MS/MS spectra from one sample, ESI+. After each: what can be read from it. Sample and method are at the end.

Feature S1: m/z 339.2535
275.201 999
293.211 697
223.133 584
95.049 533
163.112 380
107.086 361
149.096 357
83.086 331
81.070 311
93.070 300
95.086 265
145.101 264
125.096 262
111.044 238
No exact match. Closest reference: FA 18:2;O3 ([M+H-H2O]+ 311.2217), shifted by +28.0313 (+C2H4). 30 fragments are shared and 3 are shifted. Ion formula C20H35O4+. Treat the relationship as a lead only. Retention time: 737 s.

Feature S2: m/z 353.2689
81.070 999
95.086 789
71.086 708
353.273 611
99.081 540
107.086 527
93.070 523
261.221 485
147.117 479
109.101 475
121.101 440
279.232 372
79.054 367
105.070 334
Peaks explained: 261.221 C18H29O+, 107.086 C8H11+, 99.081 C6H11O+, 95.086 C7H11+, 93.070 C7H9+, 81.070 C6H9+. [M+H]+ of C21H36O4. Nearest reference: MG 18:3; the fit is partial. Compound class: monoacylglycerol. Retention time: 738 s.

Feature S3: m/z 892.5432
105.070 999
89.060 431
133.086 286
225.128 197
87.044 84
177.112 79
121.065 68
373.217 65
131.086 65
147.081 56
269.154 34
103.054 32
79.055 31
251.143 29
Fragment formulas: 225.128 C16H17O+, 105.070 C8H9+. Likely formula C48H74O14 ([M+NH4]+, ion C48H78NO14+). Likely class: Benzene and substituted derivatives. Retention time: 738 s.
Possible structures for C48H74O14 [M+NH4]+ (probability): CC(c1ccccc1)c1ccc(OCCOCCOCCOCCOCCOCCOCCOCCOCCOCCOCCOCCOCCO)c(C(C)c2ccccc2)c1: 0.30; none of these: 0.70

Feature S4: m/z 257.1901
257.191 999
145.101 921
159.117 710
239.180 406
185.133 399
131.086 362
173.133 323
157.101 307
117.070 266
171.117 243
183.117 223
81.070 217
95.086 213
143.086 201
Fragment formulas: 239.180 C18H23+, 159.117 C12H15+, 145.101 C11H13+. The ion is C18H25O+. Retention time: 740 s.

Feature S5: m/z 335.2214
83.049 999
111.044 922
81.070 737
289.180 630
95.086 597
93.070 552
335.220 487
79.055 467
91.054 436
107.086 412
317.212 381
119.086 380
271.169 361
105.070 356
The ion is C20H31O4+. Retention time: 742 s.

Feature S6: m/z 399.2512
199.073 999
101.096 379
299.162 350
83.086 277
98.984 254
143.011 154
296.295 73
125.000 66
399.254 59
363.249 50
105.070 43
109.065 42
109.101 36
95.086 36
Peaks explained: 299.162 C12H28O6P+, 199.073 C6H16O5P+, 101.096 C6H13O+. Formula C18H39O7P, ion [M+H]+. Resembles Tri(butoxyethyl)phosphate (C(COP(=O)(OCCOCCCC)OCCOCCCC)OCCCC) but not peak for peak; possibly an isomer. Belongs to Organic acids and derivatives > Organic phosphoric acids and derivatives. Retention time: 743 s.

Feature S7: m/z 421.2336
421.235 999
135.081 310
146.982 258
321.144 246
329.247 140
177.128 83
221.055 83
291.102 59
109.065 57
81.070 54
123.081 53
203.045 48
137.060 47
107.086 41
Main product ions: 146.982 C2H5NaO4P+, 135.081 C9H11O+. Best structure, with high confidence: Tri(butoxyethyl)phosphate, CCCCOCCOP(=O)(OCCOCCCC)OCCOCCCC (C18H39O7P, [M+Na]+). Likely class: Organic phosphoric acids and derivatives. Retention time: 744 s.
Possible structures for C18H39O7P [M+Na]+ (probability): Tri(butoxyethyl)phosphate, CCCCOCCOP(=O)(OCCOCCCC)OCCOCCCC: 1.00; none of these: 0.00

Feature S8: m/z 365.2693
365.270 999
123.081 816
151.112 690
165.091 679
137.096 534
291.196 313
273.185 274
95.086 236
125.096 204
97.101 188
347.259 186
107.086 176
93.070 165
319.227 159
Assigned ions: 165.091 C10H13O2+, 151.112 C10H15O+, 137.096 C9H13O+, 123.081 C8H11O+. The ion is C22H37O4+. Likely class: Fatty Acyls. Retention time: 745 s.

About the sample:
Organism listed for the study: Solanum lycopersicum
Mass spectrometer: Q Exactive
Preparation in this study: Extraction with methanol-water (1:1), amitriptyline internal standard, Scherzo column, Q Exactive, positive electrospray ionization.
Extract: methanol-water (1:1)
Method: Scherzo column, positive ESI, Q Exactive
Material: soil
Data set: Tomato Endophyte Positive Mode
Tags: Tomato, Endophyte
